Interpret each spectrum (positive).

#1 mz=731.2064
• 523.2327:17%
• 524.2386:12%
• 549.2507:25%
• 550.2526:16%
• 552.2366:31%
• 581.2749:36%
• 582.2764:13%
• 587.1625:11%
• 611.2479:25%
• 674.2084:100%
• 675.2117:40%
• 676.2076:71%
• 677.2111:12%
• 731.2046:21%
No annotation. Retention 531 s.

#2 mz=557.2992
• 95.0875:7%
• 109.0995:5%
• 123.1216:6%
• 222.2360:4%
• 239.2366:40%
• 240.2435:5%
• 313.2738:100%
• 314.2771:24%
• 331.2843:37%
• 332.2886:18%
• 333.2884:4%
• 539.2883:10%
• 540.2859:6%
Ion C25H49O11S+, likely [M+H]+ of C25H48O11S; structure open. Likely class: Glycerolipids. Retention 274 s.
Peak formulas, by exact mass: 539.2883 = C25H47O10S+ loss of H2O; 331.2843 = C19H39O4+; 313.2738 = C19H37O3+; 239.2366 = C16H31O+

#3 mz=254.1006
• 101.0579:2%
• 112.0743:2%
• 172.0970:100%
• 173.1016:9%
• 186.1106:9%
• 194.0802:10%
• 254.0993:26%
Ion C10H17NNaO5+, likely [M+Na]+ of C10H17NO5; structure open. Likely class: Carboxylic acids and derivatives. Retention 660 s.
Structure candidates for C10H17NO5 [M+Na]+, most likely first: 2-[acetyl(2-acetyloxyethyl)amino]ethyl acetate, CC(=O)OCCN(CCOC(C)=O)C(C)=O 0.42; (2-acetamido-3-acetyloxybutyl) acetate, CC(=O)NC(COC(C)=O)C(C)OC(C)=O 0.04; CC(=O)OCC(COC(C)=O)N(C)C(C)=O (in silico) 0.03; none of these 0.51
Peak formulas, by exact mass: 254.0993 = C10H17NNaO5+ precursor; 194.0802 = C10H12NO3+ loss of H5NaO2; 172.0970 = C8H14NO3+ loss of C2H3NaO2

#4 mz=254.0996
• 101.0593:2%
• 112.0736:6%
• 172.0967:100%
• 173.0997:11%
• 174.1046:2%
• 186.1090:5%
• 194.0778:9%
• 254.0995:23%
Ion C10H17NNaO5+, likely [M+Na]+ of C10H17NO5; structure open. Likely class: Carboxylic acids and derivatives. Retention 723 s.
Structure candidates for C10H17NO5 [M+Na]+, most likely first: 2-[acetyl(2-acetyloxyethyl)amino]ethyl acetate, CC(=O)OCCN(CCOC(C)=O)C(C)=O 0.42; (2-acetamido-3-acetyloxybutyl) acetate, CC(=O)NC(COC(C)=O)C(C)OC(C)=O 0.04; CC(=O)OCC(COC(C)=O)N(C)C(C)=O (in silico) 0.03; none of these 0.51
Peak formulas, by exact mass: 254.0995 = C10H17NNaO5+ precursor; 194.0778 = C8H13NNaO3+ loss of C2H4O2; 172.0967 = C8H14NO3+ loss of C2H3NaO2; 112.0736 = C4H11NNaO+ loss of C6H6O4

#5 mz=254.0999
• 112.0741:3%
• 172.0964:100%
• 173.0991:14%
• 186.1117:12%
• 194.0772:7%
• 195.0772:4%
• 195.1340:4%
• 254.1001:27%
Ion C10H17NNaO5+, likely [M+Na]+ of C10H17NO5; structure open. Likely class: Carboxylic acids and derivatives. Retention 694 s.
Structure candidates for C10H17NO5 [M+Na]+, most likely first: 2-[acetyl(2-acetyloxyethyl)amino]ethyl acetate, CC(=O)OCCN(CCOC(C)=O)C(C)=O 0.42; (2-acetamido-3-acetyloxybutyl) acetate, CC(=O)NC(COC(C)=O)C(C)OC(C)=O 0.04; CC(=O)OCC(COC(C)=O)N(C)C(C)=O (in silico) 0.03; none of these 0.51
Peak formulas, by exact mass: 254.1001 = C10H17NNaO5+ precursor; 186.1117 = C9H16NO3+ loss of CHNaO2; 172.0964 = C8H14NO3+ loss of C2H3NaO2

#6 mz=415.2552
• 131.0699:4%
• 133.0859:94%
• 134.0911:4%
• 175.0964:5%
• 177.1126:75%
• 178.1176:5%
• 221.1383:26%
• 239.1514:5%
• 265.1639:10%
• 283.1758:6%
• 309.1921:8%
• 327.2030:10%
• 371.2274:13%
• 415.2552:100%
Neutral formula C18H38O10 ([M+H]+); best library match Nonaethylene glycol, SMILES C(O)COCCOCCOCCOCCOCCOCCOCCOCCO. Retention 158 s.
Peak formulas, by exact mass: 415.2552 = C18H39O10+ precursor; 371.2274 = C16H35O9+ loss of C2H4O; 327.2030 = C14H31O8+ (piece *OCCOCCOCCOCCOCCOCCOCCO); 309.1921 = C14H29O7+ (piece *CCOCCOCCOCCOCCOCCOCCO); 283.1758 = C12H27O7+ (piece *OCCOCCOCCOCCOCCOCCO); 265.1639 = C12H25O6+ (piece *CCOCCOCCOCCOCCOCCO); 221.1383 = C10H21O5+ (piece *CCOCCOCCOCCOCCO); 177.1126 = C8H17O4+ (piece *CCOCCOCCOCCO); 175.0964 = C8H15O4+; 133.0859 = C6H13O3+ (piece *CCOCCOCCO); 131.0699 = C6H11O3+

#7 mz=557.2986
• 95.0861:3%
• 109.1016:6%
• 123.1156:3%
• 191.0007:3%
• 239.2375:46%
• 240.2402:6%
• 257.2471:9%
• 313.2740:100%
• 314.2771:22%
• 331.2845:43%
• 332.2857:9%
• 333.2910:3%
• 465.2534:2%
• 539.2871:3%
Ion C25H49O11S+, likely [M+H]+ of C25H48O11S; structure open. Likely class: Glycerolipids. Retention 287 s.
Peak formulas, by exact mass: 331.2845 = C19H39O4+; 313.2740 = C19H37O3+; 257.2471 = C16H33O2+; 239.2375 = C16H31O+; 109.1016 = C8H13+

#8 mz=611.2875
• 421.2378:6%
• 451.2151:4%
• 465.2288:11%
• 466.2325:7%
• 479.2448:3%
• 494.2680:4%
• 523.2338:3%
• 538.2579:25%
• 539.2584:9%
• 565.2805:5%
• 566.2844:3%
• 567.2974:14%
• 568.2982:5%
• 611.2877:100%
Ion C35H39N4O6+, likely [M+H]+ of C35H38N4O6; structure open. Retention 334 s.
Peak formulas, by exact mass: 611.2877 = C35H39N4O6+ precursor; 567.2974 = C34H39N4O4+ loss of CO2; 565.2805 = C34H37N4O4+ loss of CH2O2; 538.2579 = C34H36NO5+ loss of CH3N3O; 523.2338 = C31H31N4O4+ loss of C4H8O2; 479.2448 = C30H31N4O2+ loss of C5H8O4; 466.2325 = C26H32N3O5+ loss of C9H7NO; 465.2288 = C29H29N4O2+ loss of C6H10O4

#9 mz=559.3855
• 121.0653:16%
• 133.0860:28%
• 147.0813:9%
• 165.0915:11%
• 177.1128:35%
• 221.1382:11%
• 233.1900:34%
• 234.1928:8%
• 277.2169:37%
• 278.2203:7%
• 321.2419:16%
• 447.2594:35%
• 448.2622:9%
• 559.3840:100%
Ion C30H55O9+, likely [M+H]+ of C30H54O9; structure open. Retention 327 s.
Structure candidates for C30H54O9 [M+H]+, most likely first: Anapoe-X-114, CC(C)(C)CC(C)(C)c1ccc(OCCOCCOCCOCCOCCOCCOCCOCCO)cc1 0.46; none of these 0.54
Peak formulas, by exact mass: 559.3840 = C30H55O9+ precursor; 447.2594 = C22H39O9+ loss of C8H16; 321.2419 = C20H33O3+; 277.2169 = C18H29O2+; 233.1900 = C16H25O+; 221.1382 = C10H21O5+; 177.1128 = C8H17O4+; 165.0915 = C10H13O2+; 147.0813 = C10H11O+; 133.0860 = C6H13O3+; 121.0653 = C8H9O+

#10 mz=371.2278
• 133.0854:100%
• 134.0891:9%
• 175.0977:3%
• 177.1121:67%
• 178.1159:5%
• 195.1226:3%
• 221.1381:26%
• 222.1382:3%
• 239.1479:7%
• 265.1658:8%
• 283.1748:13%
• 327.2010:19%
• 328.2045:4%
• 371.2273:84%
Ion formula C16H35O9+; adduct and structure open. Likely class: Organooxygen compounds. Retention 156 s.
Peak formulas, by exact mass: 371.2273 = C16H35O9+ precursor; 327.2010 = C14H31O8+ loss of C2H4O; 283.1748 = C12H27O7+ loss of C4H8O2; 265.1658 = C12H25O6+ loss of C4H10O3; 239.1479 = C10H23O6+ loss of C6H12O3; 221.1381 = C10H21O5+ loss of C6H14O4; 177.1121 = C8H17O4+ loss of C8H18O5; 133.0854 = C6H13O3+

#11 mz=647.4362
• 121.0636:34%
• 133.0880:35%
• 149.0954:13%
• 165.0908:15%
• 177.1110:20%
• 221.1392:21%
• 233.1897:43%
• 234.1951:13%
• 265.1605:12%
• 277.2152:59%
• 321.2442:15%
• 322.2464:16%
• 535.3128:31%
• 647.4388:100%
Ion formula C34H63O11+; adduct and structure open. Retention 322 s.
Structure candidates for C34H62O11 [M+H]+, most likely first: Oxtoxynol-10, CC(C)(C)CC(C)(C)c1ccc(OCCOCCOCCOCCOCCOCCOCCOCCOCCOCCO)cc1 0.18; CC(C)(C)c1ccc(OCCOCCOCCOCCOCCOCCOCCOCCOCCOCCO)c(C(C)(C)C)c1 0.07; CCCCCCCCc1ccc(OCCOCCOCCOCCOCCOCCOCCOCCOCCOCCO)cc1 0.06; CCCCCCCCc1ccc(C(O)COCCOCCOCCOCCOCCOCCOCCOCCOCCO)cc1 0.04; CCCCCCCCc1ccccc1OCCOCCOCCOCCOCCOCCOCCOCCOCCOCCO 0.03; none of these 0.62
Peak formulas, by exact mass: 647.4388 = C34H63O11+ precursor; 535.3128 = C26H47O11+ loss of C8H16; 321.2442 = C20H33O3+; 277.2152 = C18H29O2+; 233.1897 = C16H25O+; 221.1392 = C10H21O5+; 177.1110 = C8H17O4+; 165.0908 = C10H13O2+; 149.0954 = C10H13O+; 121.0636 = C8H9O+

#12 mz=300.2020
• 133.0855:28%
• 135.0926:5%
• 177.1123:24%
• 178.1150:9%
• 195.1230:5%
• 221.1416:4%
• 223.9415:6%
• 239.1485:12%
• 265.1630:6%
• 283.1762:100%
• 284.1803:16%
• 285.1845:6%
Hexaethylene glycol, OCCOCCOCCOCCOCCOCCO; C12H26O7, [M+NH4]+. No standard was run. Likely class: Organooxygen compounds. Retention 68 s.
Structure candidates for C12H26O7 [M+NH4]+, most likely first: Hexaethylene glycol, OCCOCCOCCOCCOCCOCCO 0.94; none of these 0.06
Peak formulas, by exact mass: 283.1762 = C12H27O7+ loss of NH3; 265.1630 = C12H25O6+ loss of H2O + NH3; 239.1485 = C10H23O6+ (piece *OCCOCCOCCOCCOCCO); 195.1230 = C8H19O5+ (piece *OCCOCCOCCOCCO); 133.0855 = C6H13O3+ (piece *CCOCCOCCO)

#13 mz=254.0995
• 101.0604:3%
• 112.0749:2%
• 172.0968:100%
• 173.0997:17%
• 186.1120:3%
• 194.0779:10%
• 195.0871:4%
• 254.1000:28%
Ion C10H17NNaO5+, likely [M+Na]+ of C10H17NO5; structure open. Likely class: Carboxylic acids and derivatives. Retention 725 s.
Structure candidates for C10H17NO5 [M+Na]+, most likely first: 2-[acetyl(2-acetyloxyethyl)amino]ethyl acetate, CC(=O)OCCN(CCOC(C)=O)C(C)=O 0.42; (2-acetamido-3-acetyloxybutyl) acetate, CC(=O)NC(COC(C)=O)C(C)OC(C)=O 0.04; CC(=O)OCC(COC(C)=O)N(C)C(C)=O (in silico) 0.03; none of these 0.51
Peak formulas, by exact mass: 254.1000 = C10H17NNaO5+ precursor; 194.0779 = C8H13NNaO3+ loss of C2H4O2; 172.0968 = C8H14NO3+ loss of C2H3NaO2

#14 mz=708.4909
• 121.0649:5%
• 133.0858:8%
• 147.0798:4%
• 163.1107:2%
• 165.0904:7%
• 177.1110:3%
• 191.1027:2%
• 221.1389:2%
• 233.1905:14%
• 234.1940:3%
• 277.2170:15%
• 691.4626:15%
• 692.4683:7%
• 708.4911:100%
Ion C36H70NO12+, likely [M+NH4]+ of C36H66O12; structure open. Retention 320 s.
Structure candidates for C36H66O12 [M+NH4]+, most likely first: Octoxynol-11, CC(C)(C)CC(C)(C)c1ccc(OCCOCCOCCOCCOCCOCCOCCOCCOCCOCCOCCO)cc1 0.51; CCCCCCCCc1ccc(OCCOCCOCCOCCOCCOCCOCCOCCOCCOCCOCCO)cc1 0.11; none of these 0.38
Peak formulas, by exact mass: 708.4911 = C36H70NO12+ precursor; 691.4626 = C36H67O12+ loss of NH3; 277.2170 = C18H29O2+; 233.1905 = C16H25O+; 221.1389 = C10H21O5+; 177.1110 = C8H17O4+; 165.0904 = C10H13O2+; 163.1107 = C11H15O+; 147.0798 = C10H11O+; 133.0858 = C6H13O3+; 121.0649 = C8H9O+

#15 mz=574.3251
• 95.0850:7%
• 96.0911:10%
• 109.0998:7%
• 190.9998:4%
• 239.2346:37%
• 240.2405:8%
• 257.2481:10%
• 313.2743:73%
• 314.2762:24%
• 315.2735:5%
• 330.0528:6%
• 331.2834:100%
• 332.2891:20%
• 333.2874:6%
Ion C25H52NO11S+, likely [M+NH4]+ of C25H48O11S; structure open. Retention 290 s.
Peak formulas, by exact mass: 331.2834 = C19H39O4+; 315.2735 = C19H39OS+; 313.2743 = C19H37O3+; 257.2481 = C16H33O2+; 95.0850 = C7H11+

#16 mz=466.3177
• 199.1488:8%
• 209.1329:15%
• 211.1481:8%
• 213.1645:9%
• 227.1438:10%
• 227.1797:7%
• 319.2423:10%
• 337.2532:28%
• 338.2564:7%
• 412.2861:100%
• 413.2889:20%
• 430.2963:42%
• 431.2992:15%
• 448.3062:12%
C26H43NO6, seen as [M+H]+. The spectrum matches glycocholic acid, CC(CCC(O)=NCC(=O)O)C1CCC2C3C(O)CC4CC(O)CCC4(C)C3CC(O)C12C (MSI level 2). Retention 182 s.
Peak formulas, by exact mass: 448.3062 = C26H42NO5+ loss of H2O; 430.2963 = C26H40NO4+ loss of 2 H2O; 412.2861 = C26H38NO3+ loss of 3 H2O; 337.2532 = C24H33O+ loss of C2H11NO5; 319.2423 = C24H31+ loss of C2H13NO6; 227.1797 = C17H23+; 227.1438 = C16H19O+; 213.1645 = C16H21+; 211.1481 = C16H19+; 209.1329 = C16H17+; 199.1488 = C15H19+

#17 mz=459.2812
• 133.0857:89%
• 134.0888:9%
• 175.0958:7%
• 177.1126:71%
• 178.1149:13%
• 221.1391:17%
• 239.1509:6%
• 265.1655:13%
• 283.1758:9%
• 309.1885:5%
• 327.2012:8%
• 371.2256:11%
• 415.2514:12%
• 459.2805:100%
[M+H]+ of decaethylene glycol (C20H42O11); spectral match. C(COCCOCCOCCOCCOCCO)OCCOCCOCCOCCO. Retention 160 s.
Peak formulas, by exact mass: 459.2805 = C20H43O11+ precursor; 415.2514 = C18H39O10+ loss of C2H4O; 371.2256 = C16H35O9+ (piece *OCCOCCOCCOCCOCCOCCOCCOCCO); 327.2012 = C14H31O8+ (piece *OCCOCCOCCOCCOCCOCCOCCO); 309.1885 = C14H29O7+ (piece *CCOCCOCCOCCOCCOCCOCCO); 283.1758 = C12H27O7+ (piece *OCCOCCOCCOCCOCCOCCO); 265.1655 = C12H25O6+ (piece *CCOCCOCCOCCOCCOCCO); 221.1391 = C10H21O5+ (piece *CCOCCOCCOCCOCCO); 177.1126 = C8H17O4+ (piece *CCOCCOCCOCCO); 175.0958 = C8H15O4+; 133.0857 = C6H13O3+ (piece *CCOCCOCCO)

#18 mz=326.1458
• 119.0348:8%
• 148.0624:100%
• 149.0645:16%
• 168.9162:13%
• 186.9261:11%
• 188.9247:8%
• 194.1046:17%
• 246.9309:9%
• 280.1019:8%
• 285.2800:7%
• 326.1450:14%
No confident match or formula. Retention 104 s.

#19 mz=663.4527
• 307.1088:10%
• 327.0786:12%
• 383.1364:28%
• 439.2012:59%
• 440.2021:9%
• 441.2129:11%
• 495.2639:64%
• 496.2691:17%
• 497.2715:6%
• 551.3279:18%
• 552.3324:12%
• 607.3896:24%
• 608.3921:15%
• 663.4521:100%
[M+H]+, C42H63O4P, CC(C)(C)c1ccc(OP(=O)(Oc2ccc(C(C)(C)C)cc2C(C)(C)C)Oc2ccc(C(C)(C)C)cc2C(C)(C)C)c(C(C)(C)C)c1, Tris(2,4-di-tert-butylphenyl)phosphate [level 2]. Belongs to Organic acids and derivatives / Organic phosphoric acids and derivatives. Retention 676 s.
Peak formulas, by exact mass: 663.4521 = C42H64O4P+ precursor; 607.3896 = C38H56O4P+ loss of C4H8; 552.3324 = C34H49O4P+•; 551.3279 = C34H48O4P+ loss of C8H16; 495.2639 = C30H40O4P+ loss of C12H24; 439.2012 = C26H32O4P+

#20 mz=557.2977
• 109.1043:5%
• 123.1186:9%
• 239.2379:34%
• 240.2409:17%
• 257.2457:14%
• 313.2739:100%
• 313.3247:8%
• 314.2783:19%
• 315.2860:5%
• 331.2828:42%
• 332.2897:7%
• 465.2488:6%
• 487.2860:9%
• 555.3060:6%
Ion C25H49O11S+, likely [M+H]+ of C25H48O11S; structure open. Likely class: Glycerolipids. Retention 272 s.
Peak formulas, by exact mass: 465.2488 = C22H41O8S+ loss of C3H8O3; 331.2828 = C19H39O4+; 313.2739 = C19H37O3+; 257.2457 = C16H33O2+; 239.2379 = C16H31O+

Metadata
Species: Cyanobacteria
Acquired on: maXis
Study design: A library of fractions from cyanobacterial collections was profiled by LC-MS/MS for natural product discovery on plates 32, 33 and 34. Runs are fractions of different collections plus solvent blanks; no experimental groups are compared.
Dataset: Cyanobacteria Plate 32 33 34
